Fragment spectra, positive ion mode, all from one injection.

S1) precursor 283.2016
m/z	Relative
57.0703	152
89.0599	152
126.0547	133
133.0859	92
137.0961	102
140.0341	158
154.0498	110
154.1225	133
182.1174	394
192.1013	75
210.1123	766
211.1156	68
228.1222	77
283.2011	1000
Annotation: The ion is C15H27N2O3+. (p = 0.97). Retention time: 8.2 min.
Peaks:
57.0703 C4H9+
126.0547 C6H8NO2+
137.0961 C9H13O+
140.0341 C6H6NO3+
154.0498 C7H8NO3+
154.1225 C9H16NO+
182.1174 C10H16NO2+
210.1123 C11H16NO3+ (loss of C4H11N)
283.2011 C15H27N2O3+ (precursor)

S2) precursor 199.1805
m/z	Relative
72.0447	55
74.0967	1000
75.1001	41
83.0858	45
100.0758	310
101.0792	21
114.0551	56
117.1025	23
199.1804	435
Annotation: Ion C11H23N2O+, likely [M+H]+ of C11H22N2O; structure open. (p = 0.95). Retention time: 8.2 min.
Possible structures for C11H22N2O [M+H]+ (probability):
3-cyclohexyl-1,1-diethylurea, CCN(CC)C(=O)NC1CCCCC1 0.20
none of these 0.80
Peaks:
72.0447 C3H6NO+
74.0967 C4H12N+
83.0858 C6H11+
100.0758 C5H10NO+ (loss of C6H13N)
199.1804 C11H23N2O+ (precursor)

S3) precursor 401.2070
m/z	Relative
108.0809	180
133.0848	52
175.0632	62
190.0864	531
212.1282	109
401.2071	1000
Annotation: The ion is C22H29N2O5+. (p = 0.90). Retention time: 8.2 min.
Peaks:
108.0809 C7H10N+
175.0632 C10H9NO2+•
190.0864 C11H12NO2+
212.1282 C11H18NO3+
401.2071 C22H29N2O5+ (precursor)

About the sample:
Sample origin: Mitragyna speciosa
Acquired on: Q Exactive Plus
Material: leaf
Method: positive mode, Q Exactive Plus
Strain: red vein
Data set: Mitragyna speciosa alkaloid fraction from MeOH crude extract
